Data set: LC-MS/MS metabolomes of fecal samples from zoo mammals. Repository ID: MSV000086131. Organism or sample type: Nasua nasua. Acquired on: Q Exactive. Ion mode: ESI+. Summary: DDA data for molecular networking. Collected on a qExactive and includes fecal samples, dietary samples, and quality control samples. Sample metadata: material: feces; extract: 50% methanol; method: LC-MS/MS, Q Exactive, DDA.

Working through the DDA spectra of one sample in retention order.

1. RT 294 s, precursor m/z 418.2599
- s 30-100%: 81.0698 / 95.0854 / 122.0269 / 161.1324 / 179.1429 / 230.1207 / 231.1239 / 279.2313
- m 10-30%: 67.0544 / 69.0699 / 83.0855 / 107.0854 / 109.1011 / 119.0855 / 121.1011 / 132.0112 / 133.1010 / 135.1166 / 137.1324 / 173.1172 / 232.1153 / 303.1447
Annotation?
C21H40NO5S+; most likely C21H39NO5S as [M+H]+. No structure assigned.
Fragment ions: 67.0544: C5H7+; 69.0699: C5H9+; 81.0698: C6H9+; 83.0855: C6H11+; 95.0854: C7H11+; 107.0854: C8H11+; 109.1011: C8H13+; 119.0855: C9H11+; 121.1011: C9H13+; 122.0269: C3H8NO2S+; 132.0112: C4H6NO2S+; 133.1010: C10H13+; 135.1166: C10H15+; 137.1324: C10H17+; 161.1324: C12H17+; 173.1172: C9H17O3+; 179.1429: C12H19O+; 230.1207: C11H20NO2S+; 279.2313: C18H31O2+

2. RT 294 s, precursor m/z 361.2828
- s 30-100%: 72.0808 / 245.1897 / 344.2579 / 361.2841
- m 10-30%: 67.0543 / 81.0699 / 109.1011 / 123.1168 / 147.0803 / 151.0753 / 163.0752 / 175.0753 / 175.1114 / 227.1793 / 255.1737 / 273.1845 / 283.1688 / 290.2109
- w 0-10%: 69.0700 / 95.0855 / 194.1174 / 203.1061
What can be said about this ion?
Ion formula C22H37N2O2+; adduct and structure open.
Fragment ions: 67.0543: C5H7+; 69.0700: C5H9+; 72.0808: C4H10N+; 81.0699: C6H9+; 95.0855: C7H11+; 109.1011: C8H13+; 123.1168: C9H15+; 147.0803: C10H11O+; 151.0753: C9H11O2+; 163.0752: C10H11O2+; 175.0753: C11H11O2+; 175.1114: C12H15O+; 194.1174: C11H16NO2+; 203.1061: C13H15O2+; 227.1793: C17H23+; 245.1897: C17H25O+; 273.1845: C18H25O2+ (loss of C4H12N2); 290.2109: C18H28NO2+ (loss of C4H9N); 344.2579: C22H34NO2+ (loss of NH3); 361.2841: C22H37N2O2+ precursor

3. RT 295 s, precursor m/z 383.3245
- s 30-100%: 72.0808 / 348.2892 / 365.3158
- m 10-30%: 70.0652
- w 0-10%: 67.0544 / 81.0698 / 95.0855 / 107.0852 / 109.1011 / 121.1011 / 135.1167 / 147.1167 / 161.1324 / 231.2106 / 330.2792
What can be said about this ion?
C22H43N2O3+; most likely C22H42N2O3 as [M+H]+. No structure assigned.
Fragment ions: 67.0544: C5H7+; 70.0652: C4H8N+; 72.0808: C4H10N+; 81.0698: C6H9+; 95.0855: C7H11+; 107.0852: C8H11+; 109.1011: C8H13+; 121.1011: C9H13+; 135.1167: C10H15+; 161.1324: C12H17+; 330.2792: C22H36NO+ (loss of 2 H2O + NH3); 348.2892: C22H38NO2+ (loss of H2O + NH3); 365.3158: C22H41N2O2+ (loss of H2O)

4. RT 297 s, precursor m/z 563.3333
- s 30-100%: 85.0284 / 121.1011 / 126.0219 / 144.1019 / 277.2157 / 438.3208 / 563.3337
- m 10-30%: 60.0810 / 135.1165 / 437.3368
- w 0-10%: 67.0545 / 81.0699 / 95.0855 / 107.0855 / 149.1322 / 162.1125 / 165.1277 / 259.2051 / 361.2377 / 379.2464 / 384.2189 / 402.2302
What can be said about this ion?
C27H51N2O8S+; most likely C27H50N2O8S as [M+H]+. No structure assigned.
Structure candidates for C27H50N2O8S [M+H]+, most likely first: 19% C[N+](C)(C)CC(CC(=O)[O-])OC(=O)CCCCCCCC=CCCCCCCCC(=O)NCCS(=O)(=O)O (in silico); 81% other
Fragment ions: 60.0810: C3H10N+; 67.0545: C5H7+; 81.0699: C6H9+; 85.0284: C4H5O2+; 95.0855: C7H11+; 121.1011: C9H13+; 126.0219: C2H8NO3S+; 135.1165: C10H15+; 144.1019: C7H14NO2+; 149.1322: C11H17+; 162.1125: C7H16NO3+; 259.2051: C18H27O+; 277.2157: C18H29O2+; 379.2464: C22H35O5+; 384.2189: C20H34NO4S+; 402.2302: C20H36NO5S+; 437.3368: C25H45N2O4+; 438.3208: C25H44NO5+; 563.3337: C27H51N2O8S+ precursor

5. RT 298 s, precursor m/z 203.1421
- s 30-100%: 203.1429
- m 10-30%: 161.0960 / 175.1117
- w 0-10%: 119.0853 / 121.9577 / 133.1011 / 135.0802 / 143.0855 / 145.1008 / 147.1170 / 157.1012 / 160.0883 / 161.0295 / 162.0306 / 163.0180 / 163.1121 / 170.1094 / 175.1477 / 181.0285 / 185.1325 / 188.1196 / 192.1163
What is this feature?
Ion formula C14H19O+; adduct and structure open.
Fragment ions: 119.0853: C9H11+ (loss of C5H8O); 133.1011: C10H13+ (loss of C4H6O); 135.0802: C9H11O+ (loss of C5H8); 143.0855: C11H11+ (loss of C3H8O); 145.1008: C11H13+ (loss of C3H6O); 147.1170: C11H15+ (loss of C3H4O); 157.1012: C12H13+ (loss of C2H6O); 161.0960: C11H13O+ (loss of C3H6); 163.1121: C11H15O+ (loss of C3H4); 175.1117: C12H15O+ (loss of C2H4); 175.1477: C13H19+ (loss of CO); 185.1325: C14H17+ (loss of H2O); 203.1429: C14H19O+ precursor

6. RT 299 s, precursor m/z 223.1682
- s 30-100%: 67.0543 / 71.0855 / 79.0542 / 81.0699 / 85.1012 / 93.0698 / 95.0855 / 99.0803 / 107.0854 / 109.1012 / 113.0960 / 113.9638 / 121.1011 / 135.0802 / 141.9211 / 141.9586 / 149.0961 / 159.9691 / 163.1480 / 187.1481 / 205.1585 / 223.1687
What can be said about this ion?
Ion formula C14H23O2+; adduct and structure open.
Fragment ions: 67.0543: C5H7+; 71.0855: C5H11+; 79.0542: C6H7+; 81.0699: C6H9+; 85.1012: C6H13+; 93.0698: C7H9+; 95.0855: C7H11+; 99.0803: C6H11O+; 107.0854: C8H11+; 109.1012: C8H13+; 113.0960: C7H13O+; 121.1011: C9H13+; 135.0802: C9H11O+ (loss of C5H12O); 149.0961: C10H13O+ (loss of C4H10O); 163.1480: C12H19+ (loss of C2H4O2); 187.1481: C14H19+ (loss of 2 H2O); 205.1585: C14H21O+ (loss of H2O); 223.1687: C14H23O2+ precursor

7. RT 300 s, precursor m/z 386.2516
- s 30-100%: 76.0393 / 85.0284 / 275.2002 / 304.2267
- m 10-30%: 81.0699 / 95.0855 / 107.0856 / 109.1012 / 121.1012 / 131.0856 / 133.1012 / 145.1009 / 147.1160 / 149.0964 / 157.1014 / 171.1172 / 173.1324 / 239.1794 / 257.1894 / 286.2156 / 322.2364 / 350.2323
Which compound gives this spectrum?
Lipid: CAR 13:2;O2 (C20H35NO6, [M+H]+). Only the carbons, unsaturation and extra oxygens of the chain are known.
Fragment ions: 76.0393: C2H6NO2+; 81.0699: C6H9+; 85.0284: C4H5O2+; 95.0855: C7H11+; 107.0856: C8H11+; 109.1012: C8H13+; 121.1012: C9H13+; 131.0856: C10H11+; 133.1012: C10H13+; 145.1009: C11H13+; 147.1160: C11H15+; 149.0964: C10H13O+; 157.1014: C12H13+; 171.1172: C13H15+; 173.1324: C13H17+; 239.1794: C18H23+; 257.1894: C18H25O+; 275.2002: C18H27O2+; 286.2156: C19H28NO+; 304.2267: C19H30NO2+ (loss of CH6O4); 322.2364: C19H32NO3+ (loss of CH2O2 + H2O); 350.2323: C20H32NO4+ (loss of 2 H2O)

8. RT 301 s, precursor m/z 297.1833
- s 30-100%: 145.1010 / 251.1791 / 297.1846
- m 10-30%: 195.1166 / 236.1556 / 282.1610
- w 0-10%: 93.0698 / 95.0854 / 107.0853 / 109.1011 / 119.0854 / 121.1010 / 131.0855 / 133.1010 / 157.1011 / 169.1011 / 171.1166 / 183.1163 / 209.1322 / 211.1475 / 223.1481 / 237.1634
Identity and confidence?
Ion formula C20H25O2+; adduct and structure open. Likely class: Prenol lipids.
Fragment ions: 93.0698: C7H9+; 95.0854: C7H11+; 107.0853: C8H11+; 119.0854: C9H11+; 121.1010: C9H13+; 131.0855: C10H11+; 133.1010: C10H13+; 145.1010: C11H13+; 157.1011: C12H13+; 169.1011: C13H13+; 171.1166: C13H15+; 183.1163: C14H15+; 195.1166: C15H15+; 209.1322: C16H17+ (loss of C4H8O2); 223.1481: C17H19+ (loss of C3H6O2); 236.1556: C18H20+•; 237.1634: C18H21+ (loss of C2H4O2); 251.1791: C19H23+ (loss of CH2O2); 282.1610: C19H22O2+•; 297.1846: C20H25O2+ precursor
